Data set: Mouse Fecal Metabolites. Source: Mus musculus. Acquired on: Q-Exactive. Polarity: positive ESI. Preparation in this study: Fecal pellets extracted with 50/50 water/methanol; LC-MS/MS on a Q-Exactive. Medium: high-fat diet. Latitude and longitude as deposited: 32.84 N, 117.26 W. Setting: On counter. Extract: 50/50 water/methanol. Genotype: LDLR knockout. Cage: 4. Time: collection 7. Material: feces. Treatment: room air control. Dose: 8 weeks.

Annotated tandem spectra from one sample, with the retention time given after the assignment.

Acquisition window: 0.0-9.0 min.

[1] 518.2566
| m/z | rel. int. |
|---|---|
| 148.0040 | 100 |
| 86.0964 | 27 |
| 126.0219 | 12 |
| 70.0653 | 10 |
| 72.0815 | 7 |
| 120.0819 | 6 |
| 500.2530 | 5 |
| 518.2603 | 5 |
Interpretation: The ion is C26H41NNaO6S+. Possibly formed in the source. Confidence 0.91. Observed at 3.0 min.
Assigned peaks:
  518.2603: precursor
  126.0219: C2H8NO3S+
  120.0819: C8H10N+
  86.0964: C5H12N+
  72.0815: C4H10N+
  70.0653: C4H8N+

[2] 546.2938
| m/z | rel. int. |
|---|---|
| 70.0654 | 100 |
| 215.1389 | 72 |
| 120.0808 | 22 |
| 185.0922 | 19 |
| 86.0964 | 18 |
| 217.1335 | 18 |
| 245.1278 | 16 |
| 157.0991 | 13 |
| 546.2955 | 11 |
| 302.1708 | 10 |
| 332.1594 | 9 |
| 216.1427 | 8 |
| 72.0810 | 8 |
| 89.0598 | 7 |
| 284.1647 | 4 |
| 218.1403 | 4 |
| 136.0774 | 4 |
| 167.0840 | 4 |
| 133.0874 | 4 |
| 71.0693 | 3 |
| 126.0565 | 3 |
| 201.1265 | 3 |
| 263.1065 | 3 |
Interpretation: Likely formula C27H39N5O7 ([M+H]+, ion C27H40N5O7+). Likely class: Polypeptides. Confidence 0.97. Observed at 2.4 min.
Possible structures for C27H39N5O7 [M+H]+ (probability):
  CC(C)C(NC(=O)C1CCCN1C(=O)C(CO)NC(=O)C1CCCN1C(=O)C(N)Cc1ccccc1)C(=O)O (in silico) (22%)
  none of these (78%)
Assigned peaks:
  546.2955: precursor
  332.1594: C17H22N3O4+
  302.1708: C13H24N3O5+
  284.1647: C18H22NO2+
  245.1278: C14H17N2O2+
  217.1335: C13H17N2O+
  215.1389: C10H19N2O3+
  185.0922: C8H13N2O3+
  120.0808: C8H10N+
  86.0964: C5H12N+
  72.0810: C4H10N+
  70.0654: C4H8N+

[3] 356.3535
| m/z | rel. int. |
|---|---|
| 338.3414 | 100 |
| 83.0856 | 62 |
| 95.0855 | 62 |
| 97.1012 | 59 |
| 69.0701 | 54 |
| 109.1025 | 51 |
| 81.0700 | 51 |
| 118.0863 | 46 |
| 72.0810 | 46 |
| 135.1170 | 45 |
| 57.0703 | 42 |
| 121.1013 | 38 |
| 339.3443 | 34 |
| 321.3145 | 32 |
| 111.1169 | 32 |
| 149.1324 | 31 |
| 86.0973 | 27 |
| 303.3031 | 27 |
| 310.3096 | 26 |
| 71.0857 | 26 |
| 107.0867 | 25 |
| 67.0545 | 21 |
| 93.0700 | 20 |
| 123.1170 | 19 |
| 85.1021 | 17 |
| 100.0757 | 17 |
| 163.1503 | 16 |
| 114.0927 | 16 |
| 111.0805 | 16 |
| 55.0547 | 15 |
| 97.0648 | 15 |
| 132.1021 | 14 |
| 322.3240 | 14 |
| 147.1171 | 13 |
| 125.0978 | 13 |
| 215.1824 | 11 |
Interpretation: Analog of FA 22:1 amide; mass difference +18.0106, +H2O. 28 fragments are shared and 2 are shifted. Ion formula C22H46NO2+. Treat the relationship as a lead only. Observed at 5.7 min.
Assigned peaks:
  338.3414: C22H44NO+ (loss of H2O)
  321.3145: C22H41O+ (loss of H2O + NH3)
  303.3031: C22H39+ (loss of 2 H2O + NH3)
  149.1324: C11H17+
  135.1170: C10H15+
  132.1021: C6H14NO2+
  123.1170: C9H15+
  121.1013: C9H13+
  118.0863: C5H12NO2+
  111.1169: C8H15+
  111.0805: C7H11O+
  107.0867: C8H11+
  100.0757: C5H10NO+
  97.1012: C7H13+
  97.0648: C6H9O+
  95.0855: C7H11+
  93.0700: C7H9+
  85.1021: C6H13+
  83.0856: C6H11+
  81.0700: C6H9+
  71.0857: C5H11+
  69.0701: C5H9+
  67.0545: C5H7+
  57.0703: C4H9+
  55.0547: C4H7+

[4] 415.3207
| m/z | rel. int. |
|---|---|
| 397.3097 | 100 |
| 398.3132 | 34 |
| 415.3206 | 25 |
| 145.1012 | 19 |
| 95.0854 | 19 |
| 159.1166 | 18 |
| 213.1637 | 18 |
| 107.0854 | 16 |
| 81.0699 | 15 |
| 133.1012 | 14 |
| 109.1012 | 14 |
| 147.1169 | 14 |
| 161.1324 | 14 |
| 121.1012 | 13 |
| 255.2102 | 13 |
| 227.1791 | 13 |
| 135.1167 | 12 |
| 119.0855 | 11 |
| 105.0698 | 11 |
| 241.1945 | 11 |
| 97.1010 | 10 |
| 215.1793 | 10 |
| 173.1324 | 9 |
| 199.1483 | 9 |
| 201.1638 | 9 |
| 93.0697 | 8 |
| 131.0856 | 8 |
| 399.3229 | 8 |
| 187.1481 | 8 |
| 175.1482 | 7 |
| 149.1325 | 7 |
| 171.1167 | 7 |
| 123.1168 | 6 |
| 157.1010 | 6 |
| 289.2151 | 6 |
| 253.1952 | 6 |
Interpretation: Putatively trihydroxycholestanoic acid (C27H46O5, [M+H-2H2O]+): CC(CCCC(C)C1CCC2C3C(O)CC4CC(O)CCC4(C)C3CC(O)C12C)C(=O)O. Observed at 4.5 min.
Assigned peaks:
  415.3206: precursor
  397.3097: C27H41O2+ (loss of H2O)
  289.2151: C19H29O2+
  255.2102: C19H27+
  253.1952: C19H25+
  241.1945: C18H25+
  227.1791: C17H23+
  215.1793: C16H23+
  213.1637: C16H21+
  201.1638: C15H21+
  199.1483: C15H19+
  187.1481: C14H19+
  175.1482: C13H19+
  173.1324: C13H17+
  171.1167: C13H15+
  161.1324: C12H17+
  159.1166: C12H15+
  157.1010: C12H13+
  149.1325: C11H17+
  147.1169: C11H15+
  145.1012: C11H13+
  135.1167: C10H15+
  133.1012: C10H13+
  131.0856: C10H11+
  123.1168: C9H15+
  121.1012: C9H13+
  119.0855: C9H11+
  109.1012: C8H13+
  107.0854: C8H11+
  105.0698: C8H9+
  95.0854: C7H11+

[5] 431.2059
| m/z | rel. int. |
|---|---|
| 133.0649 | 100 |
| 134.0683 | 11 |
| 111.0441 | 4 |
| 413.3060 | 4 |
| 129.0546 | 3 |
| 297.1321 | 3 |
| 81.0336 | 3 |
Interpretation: Likely formula C24H30O7 ([M+H]+, ion C24H31O7+). Confidence 0.90. Observed at 4.7 min.
Assigned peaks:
  133.0649: C9H9O+
